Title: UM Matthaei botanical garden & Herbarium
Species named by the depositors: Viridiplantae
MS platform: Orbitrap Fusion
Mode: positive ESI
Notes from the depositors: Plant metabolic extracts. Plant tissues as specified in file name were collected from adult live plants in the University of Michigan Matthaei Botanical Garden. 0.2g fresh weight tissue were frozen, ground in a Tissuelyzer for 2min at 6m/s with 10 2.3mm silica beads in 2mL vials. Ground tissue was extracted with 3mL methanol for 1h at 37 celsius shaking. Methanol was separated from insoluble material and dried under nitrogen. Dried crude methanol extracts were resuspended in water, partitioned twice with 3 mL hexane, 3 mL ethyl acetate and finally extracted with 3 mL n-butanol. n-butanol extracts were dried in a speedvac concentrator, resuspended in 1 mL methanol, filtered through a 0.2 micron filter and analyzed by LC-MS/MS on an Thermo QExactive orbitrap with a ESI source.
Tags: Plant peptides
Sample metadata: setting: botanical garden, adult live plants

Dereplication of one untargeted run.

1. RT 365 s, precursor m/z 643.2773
vs (> 60 %):
520.2080 [C28H30N3O7+ loss of C7H9NO]
s (25–60 %):
522.2241 [C28H32N3O7+ loss of C7H7NO]
m (5–25 %):
166.0861 [C9H12NO2+]; 204.0648; 269.1291 [C16H17N2O2+]; 325.1184 [C18H17N2O4+]; 337.1182 [C19H17N2O4+]; 355.1298 [C19H19N2O5+]; 357.1447 [C19H21N2O5+]; 367.1286 [C20H19N2O5+]; 403.1894; 446.1710 [C25H24N3O5+ loss of C10H15NO3]; 458.1707 [C26H24N3O5+ loss of C9H15NO3]; 490.1976 [C27H28N3O6+ loss of C8H11NO2]; 521.2139; 611.2491 [C34H35N4O7+ loss of CH4O]
w (≤ 5 %):
138.0916 [C8H12NO+]; 287.1394 [C16H19N2O3+]; 488.1802
ID: Ion C35H39N4O8+, likely [M+H]+ of C35H38N4O8; structure open. Likely class: Tetrapyrroles and derivatives. (p = 0.99).
Chance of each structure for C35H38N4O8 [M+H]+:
- Ep-PxB-6, C=CC1=C(C)C(=Cc2[nH]c(C3c4[nH]c(Cc5[nH]c(C=O)c(C)c5CCO)c(C)c4C(=O)C3C(=O)OC)c(CCC(=O)O)c2C)NC1=O, p=20%
- none of these, p=80%

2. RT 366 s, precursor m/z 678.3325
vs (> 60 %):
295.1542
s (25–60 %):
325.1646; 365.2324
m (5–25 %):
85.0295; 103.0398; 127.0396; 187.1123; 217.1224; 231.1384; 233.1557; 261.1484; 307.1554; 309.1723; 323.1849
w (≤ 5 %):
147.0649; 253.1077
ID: No annotation.

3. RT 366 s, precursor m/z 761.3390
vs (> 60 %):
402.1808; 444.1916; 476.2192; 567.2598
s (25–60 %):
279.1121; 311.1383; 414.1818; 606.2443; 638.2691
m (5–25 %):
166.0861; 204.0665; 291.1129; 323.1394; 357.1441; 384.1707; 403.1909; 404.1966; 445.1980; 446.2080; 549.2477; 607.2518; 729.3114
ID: Unknown.

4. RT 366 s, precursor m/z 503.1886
vs (> 60 %):
255.1356 [C15H20NaO2+]; 503.1891 [precursor]
s (25–60 %):
417.1894 [C21H30NaO7+ loss of C3H2O3]; 459.1998 [C23H32NaO8+ loss of CO2]
m (5–25 %):
227.0524 [C8H12NaO6+]; 271.0426 [C9H12NaO8+]
w (≤ 5 %):
127.0397 [C6H7O3+]; 165.8143; 234.0181; 251.7925; 322.1942; 485.1791 [C24H30NaO9+ loss of H2O]
ID: Ion C24H32NaO10+, likely [M+Na]+ of C24H32O10; structure open. (p = 0.99)

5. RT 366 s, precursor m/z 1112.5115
vs (> 60 %):
85.0290 [C4H5O2+]; 129.0547 [C6H9O3+]
s (25–60 %):
95.0861 [C7H11+]; 109.1015 [C8H13+]; 111.0444 [C6H7O2+]; 121.1014 [C9H13+]; 127.0391 [C6H7O3+]; 147.0651 [C6H11O4+]; 213.0393 [C9H9O6+]; 215.1792 [C16H23+]; 231.0499 [C9H11O7+]; 271.2419 [C20H31+]; 293.1235 [C12H21O8+]; 317.0504 [C12H13O10+]; 335.0610 [C12H15O11+]
m (5–25 %):
81.0704; 107.0858 [C8H11+]; 109.0286; 119.0859 [C9H11+]; 149.1324 [C11H17+]; 161.1323 [C12H17+]; 163.1483 [C12H19+]
ID: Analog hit: Nicotianoside IV | C=CC(C)(CCC=C(C)CCC=C(C)CCC=C(C)COC1C(C)OC(OC2C(CO)OC(O)C(O)C2O)C(O)C1O)OC1C(C)OC(OC2C(CO)OC(O)C(OC(=O)CC(=O)O)C2O)C(O)C1O | [M+NH4]+ | delta +86.0004 | +C3H2O3. That gives C50H78O26 ([M+NH4]+). The formula is firmer than the structure.

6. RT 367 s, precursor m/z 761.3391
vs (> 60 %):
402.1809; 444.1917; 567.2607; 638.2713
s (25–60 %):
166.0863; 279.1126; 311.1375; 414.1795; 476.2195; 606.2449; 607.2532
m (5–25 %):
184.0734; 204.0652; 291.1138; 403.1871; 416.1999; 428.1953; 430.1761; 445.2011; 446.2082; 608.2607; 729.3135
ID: No confident match or formula.

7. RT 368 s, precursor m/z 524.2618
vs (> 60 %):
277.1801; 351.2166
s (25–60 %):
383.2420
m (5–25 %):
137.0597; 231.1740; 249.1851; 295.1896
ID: Not annotated.

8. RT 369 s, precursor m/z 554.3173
vs (> 60 %):
193.1953 [C14H25+]; 211.2058 [C14H27O+]; 271.2269 [C16H31O3+]
m (5–25 %):
81.0705 [C6H9+]; 83.0863 [C6H11+]; 85.0290 [C4H5O2+]; 85.0653 [C5H9O+]; 95.0860 [C7H11+]; 97.1016 [C7H13+]; 105.0185 [C3H5O4+]; 109.0288 [C6H5O2+]; 109.1015 [C8H13+]; 111.1173 [C8H15+]; 123.1174 [C9H15+]; 127.0392 [C6H7O3+]; 137.1329 [C10H17+]; 145.0496 [C6H9O4+]; 183.1380 [C11H19O2+]; 217.1951 [C16H25+]; 231.0497 [C9H11O7+]; 235.2053 [C16H27O+]; 253.2163 [C16H29O2+]
ID: Ion C25H48NO12+, likely [M+NH4]+ of C25H44O12; structure open. Likely class: Fatty Acyls. (p = 0.99)

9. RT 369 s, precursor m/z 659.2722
vs (> 60 %):
285.1236 [C16H17N2O3+]; 303.1340 [C16H19N2O4+]
m (5–25 %):
166.0864 [C9H12NO2+]; 204.0656 [C11H10NO3+]; 243.1132 [C14H15N2O2+]; 285.1535; 299.1037 [C16H15N2O4+]; 325.1172; 329.1130 [C17H17N2O5+]; 474.1719; 627.2453 [C34H35N4O8+ loss of CH4O]
w (≤ 5 %):
301.1182 [C16H17N2O4+]; 301.2187
ID: Ion C35H39N4O9+, likely [M+H]+ of C35H38N4O9; structure open. (p = 0.91).
Chance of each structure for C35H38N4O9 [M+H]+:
- COC(=O)C1C(=O)c2c([nH]c(Cc3[nH]c(C=O)c(C)c3CCO)c2C)C1c1[nH]c(C=C2NC(=O)C(C3CO3)=C2C)c(C)c1CCC(=O)O (in silico), p=20%
- none of these, p=80%

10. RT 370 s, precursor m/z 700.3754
vs (> 60 %):
105.0187 [C3H5O4+]; 127.0393 [C6H7O3+]; 255.2317 [C16H31O2+]
s (25–60 %):
85.0290 [C4H5O2+]; 145.0497 [C6H9O4+]; 231.0494 [C9H11O7+]
m (5–25 %):
71.0865 [C5H11+]; 87.0083 [C3H3O3+]; 89.0602 [C4H9O2+]; 97.0288 [C5H5O2+]; 99.0444 [C5H7O2+]; 109.0288 [C6H5O2+]; 143.1068 [C8H15O2+]; 159.0287 [C6H7O5+]; 171.1387 [C10H19O2+]; 185.1537 [C11H21O2+]; 189.0398 [C7H9O6+]; 199.1696 [C12H23O2+]; 213.0396 [C9H9O6+]; 237.2221 [C16H29O+]; 249.0605 [C9H13O8+]; 341.3020
ID: Ion C31H58NO16+, likely [M+NH4]+ of C31H54O16; structure open. (p = 0.95)

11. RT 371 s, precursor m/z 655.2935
vs (> 60 %):
407.2405 [C21H36NaO6+]
s (25–60 %):
655.2945 [precursor]
m (5–25 %):
611.3044 [C29H48NaO12+ loss of CO2]
ID: The ion is C30H48NaO14+. (p = 0.99)

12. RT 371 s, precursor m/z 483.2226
vs (> 60 %):
235.1694 [C15H23O2+]
s (25–60 %):
161.0962 [C11H13O+]; 217.1589 [C15H21O+]
m (5–25 %):
85.0290 [C4H5O2+]; 107.0858 [C8H11+]; 127.0392 [C6H7O3+]; 175.1484 [C13H19+]; 189.1638 [C14H21+]
w (≤ 5 %):
111.0806 [C7H11O+]; 133.1014 [C10H13+]; 147.0808 [C10H11O+]
ID: The ion is C24H35O10+. (p = 0.97)

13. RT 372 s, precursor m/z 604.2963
vs (> 60 %):
321.2062 [C19H29O4+]
s (25–60 %):
219.1744 [C15H23O+]; 251.1278 [C14H19O4+]
m (5–25 %):
149.0963 [C10H13O+]
ID: C28H46NO13+ fits the precursor and fragments; [M+NH4]+ of C28H42O13. Structure not assigned.

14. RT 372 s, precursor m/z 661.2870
vs (> 60 %):
166.0864 [C9H12NO2+]; 271.1441 [C16H19N2O2+]
s (25–60 %):
148.0757 [C9H10NO+]; 331.1290 [C17H19N2O5+]; 341.1130 [C18H17N2O5+]; 448.1870 [C25H26N3O5+]; 464.1808 [C25H26N3O6+ loss of C10H15NO3]
m (5–25 %):
162.0556 [C9H8NO2+]; 174.0909 [C11H12NO+]; 289.1547 [C16H21N2O3+]; 297.1238 [C17H17N2O3+]; 313.1179 [C17H17N2O4+]; 315.1342 [C17H19N2O4+]; 347.1595 [C18H23N2O5+]; 446.1693 [C22H26N2O8+•]; 447.1776 [C22H27N2O8+]; 465.1901; 466.1986 [C25H28N3O6+ loss of C10H13NO3]; 506.1919 [C27H28N3O7+ loss of C8H13NO2]; 587.2509 [C32H35N4O7+ loss of C3H6O2]; 611.2491 [C34H35N4O7+ loss of CH6O2]; 629.2609 [C34H37N4O8+ loss of CH4O]
ID: Ion C35H41N4O9+, likely [M+H]+ of C35H40N4O9; structure open. Likely class: Tetrapyrroles and derivatives. (p = 0.99)

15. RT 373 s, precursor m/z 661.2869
vs (> 60 %):
166.0863 [C9H12NO2+]; 271.1442 [C16H19N2O2+]; 331.1288 [C17H19N2O5+]
s (25–60 %):
148.0757 [C9H10NO+]; 315.1338 [C17H19N2O4+]; 341.1135 [C18H17N2O5+]; 448.1873 [C25H26N3O5+]; 464.1793 [C22H28N2O9+•]
m (5–25 %):
174.0915 [C11H12NO+]; 229.1336 [C14H17N2O+]; 273.1238 [C15H17N2O3+]; 289.1551 [C16H21N2O3+]; 297.1234 [C17H17N2O3+]; 313.1182 [C17H17N2O4+]; 329.1494 [C18H21N2O4+]; 447.1794; 465.1894; 466.1993; 506.1920 [C27H28N3O7+ loss of C8H13NO2]; 569.2391 [C32H33N4O6+ loss of C3H8O3]; 587.2499 [C32H35N4O7+ loss of C3H6O2]; 611.2518 [C34H35N4O7+ loss of CH6O2]
ID: Ion C35H41N4O9+, likely [M+H]+ of C35H40N4O9; structure open. (p = 0.99)

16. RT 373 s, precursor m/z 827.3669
vs (> 60 %):
827.3683 [precursor]
m (5–25 %):
109.1019 [C8H13+]; 191.0322 [C8H8NaO4+]; 251.0531 [C10H12NaO6+]; 325.9391; 356.7430; 437.1795 [C20H30NaO9+]; 455.1893 [C20H32NaO10+]
w (≤ 5 %):
108.8794
ID: Ion C38H60NaO18+, likely [M+Na]+ of C38H60O18; structure open. (p = 0.95)

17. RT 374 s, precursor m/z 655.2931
vs (> 60 %):
407.2400 [C21H36NaO6+]
s (25–60 %):
655.2963 [precursor]
m (5–25 %):
336.6508; 611.3028 [C29H48NaO12+ loss of CO2]
w (≤ 5 %):
82.8902; 89.0601 [C4H9O2+]; 460.6667
ID: The ion is C30H48NaO14+. (p = 0.98)

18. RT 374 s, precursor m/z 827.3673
vs (> 60 %):
827.3662 [precursor]
m (5–25 %):
70.9828; 104.8961; 109.1018 [C8H13+]; 128.8928; 175.1283; 191.0316 [C8H8NaO4+]; 251.0530 [C10H12NaO6+]; 413.1814 [C20H29O9+]; 437.1766 [C29H25O4+]; 455.1896 [C20H32NaO10+]; 475.5659; 605.6508
ID: The ion is C38H60NaO18+. (p = 0.94)

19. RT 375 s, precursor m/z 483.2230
vs (> 60 %):
235.1693 [C15H23O2+]
s (25–60 %):
217.1588 [C15H21O+]
m (5–25 %):
85.0290 [C4H5O2+]; 95.0860 [C7H11+]; 107.0858 [C8H11+]; 109.1016 [C8H13+]; 127.0389 [C6H7O3+]; 161.0964 [C11H13O+]; 189.1639 [C14H21+]; 191.1432 [C13H19O+]; 199.1485 [C15H19+]
w (≤ 5 %):
81.0707 [C6H9+]; 105.0188 [C3H5O4+]; 121.0651 [C8H9O+]; 145.0500 [C6H9O4+]; 161.1322 [C12H17+]
ID: The ion is C24H35O10+. (p = 0.97)

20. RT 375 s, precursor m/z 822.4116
vs (> 60 %):
169.0497 [C8H9O4+]
s (25–60 %):
109.0288 [C6H5O2+]
m (5–25 %):
109.1014 [C8H13+]; 127.0392 [C6H7O3+]; 211.0590; 253.1433 [C14H21O4+]; 295.1540 [C16H23O5+]
w (≤ 5 %):
745.9673
ID: Ion C38H64NO18+, likely [M+NH4]+ of C38H60O18; structure open. (p = 0.92)

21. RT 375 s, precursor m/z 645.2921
vs (> 60 %):
204.0656 [C11H10NO3+]; 522.2240 [C28H32N3O7+ loss of C7H9NO]
s (25–60 %):
166.0863 [C9H12NO2+]; 337.1181 [C19H17N2O4+]; 448.1866 [C25H26N3O5+ loss of C10H15NO3]; 449.1948 [C25H27N3O5+•]; 450.2023 [C25H28N3O5+ loss of C10H13NO3]; 460.1871 [C26H26N3O5+ loss of C9H15NO3]; 490.1971 [C27H28N3O6+ loss of C8H13NO2]; 492.2128 [C27H30N3O6+ loss of C8H11NO2]; 613.2657 [C34H37N4O7+ loss of CH4O]
m (5–25 %):
285.1235 [C16H17N2O3+]; 325.1184 [C18H17N2O4+]; 327.1341 [C18H19N2O4+]; 355.1289 [C19H19N2O5+]; 357.1450 [C19H21N2O5+]; 369.1449 [C20H21N2O5+]; 373.1403 [C19H21N2O6+]; 476.1805; 478.1955; 491.2039; 523.2308 [C28H33N3O7+•]
ID: Ion C35H41N4O8+, likely [M+H]+ of C35H40N4O8; structure open. Likely class: Tetrapyrroles and derivatives. (p = 0.98).
Chance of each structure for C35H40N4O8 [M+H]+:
- C=CC1=C(C)C(Cc2[nH]c(C3c4[nH]c(Cc5[nH]c(C=O)c(C)c5CCO)c(C)c4C(=O)C3C(=O)OC)c(CCC(=O)O)c2C)NC1=O, p=46%
- none of these, p=54%

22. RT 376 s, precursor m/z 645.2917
vs (> 60 %):
204.0656 [C11H10NO3+]; 337.1183 [C19H17N2O4+]; 490.1970 [C27H28N3O6+ loss of C8H13NO2]; 522.2236 [C28H32N3O7+ loss of C7H9NO]; 613.2659 [C34H37N4O7+ loss of CH4O]
s (25–60 %):
166.0863 [C9H12NO2+]; 325.1180 [C18H17N2O4+]; 327.1339 [C18H19N2O4+]; 448.1869 [C25H26N3O5+ loss of C10H15NO3]; 449.1938 [C22H29N2O8+ loss of C13H12N2]; 450.2024 [C25H28N3O5+ loss of C10H13NO3]; 460.1874 [C26H26N3O5+ loss of C9H15NO3]; 492.2129 [C27H30N3O6+ loss of C8H11NO2]
m (5–25 %):
355.1290 [C19H19N2O5+]; 357.1449 [C19H21N2O5+]; 369.1442 [C20H21N2O5+]; 373.1393 [C19H21N2O6+]; 430.1752 [C22H26N2O7+•]; 432.1931 [C25H26N3O4+]; 476.1807 [C26H26N3O6+ loss of C9H15NO2]; 478.1951; 491.2061 [C29H31O7+ loss of C6H10N4O]
ID: Ion C35H41N4O8+, likely [M+H]+ of C35H40N4O8; structure open. (p = 0.98).
Chance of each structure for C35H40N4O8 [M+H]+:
- C=CC1=C(C)C(Cc2[nH]c(C3c4[nH]c(Cc5[nH]c(C=O)c(C)c5CCO)c(C)c4C(=O)C3C(=O)OC)c(CCC(=O)O)c2C)NC1=O, p=46%
- none of these, p=54%

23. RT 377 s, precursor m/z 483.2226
vs (> 60 %):
235.1693 [C15H23O2+]
m (5–25 %):
85.0290 [C4H5O2+]; 97.0289 [C5H5O2+]; 105.0187 [C3H5O4+]; 109.0290 [C6H5O2+]; 127.0391 [C6H7O3+]; 145.0496 [C6H9O4+]; 159.0291 [C6H7O5+]; 179.1068 [C11H15O2+]; 217.1585 [C15H21O+]
ID: The ion is C24H35O10+. (p = 0.99)

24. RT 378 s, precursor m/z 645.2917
vs (> 60 %):
327.1339 [C18H19N2O4+]; 337.1181 [C19H17N2O4+]; 460.1865 [C26H26N3O5+ loss of C9H15NO3]; 492.2130 [C27H30N3O6+ loss of C8H11NO2]
s (25–60 %):
166.0863 [C9H12NO2+]; 309.1232 [C18H17N2O3+]; 325.1183 [C18H17N2O4+]; 369.1443 [C20H21N2O5+]; 371.1601 [C20H23N2O5+]; 432.1919 [C25H26N3O4+]; 448.1863 [C25H26N3O5+ loss of C10H15NO3]; 449.1945 [C25H27N3O5+•]; 450.2021 [C25H28N3O5+ loss of C10H13NO3]; 490.1974 [C27H28N3O6+ loss of C8H13NO2]; 613.2656 [C34H37N4O7+ loss of CH4O]
m (5–25 %):
138.0913 [C8H12NO+]; 204.0655 [C11H10NO3+]; 285.1234 [C16H17N2O3+]; 359.1603 [C19H23N2O5+]; 430.1761 [C25H24N3O4+]; 480.2133 [C26H30N3O6+ loss of C9H11NO2]; 491.2050 [C27H29N3O6+•]
ID: Ion C35H41N4O8+, likely [M+H]+ of C35H40N4O8; structure open. (p = 0.99).
Chance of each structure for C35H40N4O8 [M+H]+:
- C=CC1=C(C)C(Cc2[nH]c(C3c4[nH]c(Cc5[nH]c(C=O)c(C)c5CCO)c(C)c4C(=O)C3C(=O)OC)c(CCC(=O)O)c2C)NC1=O, p=30%
- none of these, p=70%

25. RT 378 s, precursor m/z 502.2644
vs (> 60 %):
85.0290 [C4H5O2+]; 127.0392 [C6H7O3+]; 145.0497 [C6H9O4+]; 161.1326 [C12H17+]; 201.1639 [C15H21+]; 219.1745 [C15H23O+]
s (25–60 %):
97.0288 [C5H5O2+]; 105.0186 [C3H5O4+]
m (5–25 %):
69.0343 [C4H5O+]; 87.0082 [C3H3O3+]; 95.0857 [C7H11+]; 99.0445 [C5H7O2+]; 109.0288 [C6H5O2+]; 119.0858 [C9H11+]; 145.1015 [C11H13+]; 147.1170 [C11H15+]; 159.0289 [C6H7O5+]; 159.1169 [C12H15+]; 203.1792 [C15H23+]; 231.0499 [C9H11O7+]; 243.1749 [C17H23O+]; 327.1948
ID: Ion C24H40NO10+, likely [M+NH4]+ of C24H36O10; structure open. (p = 0.95)
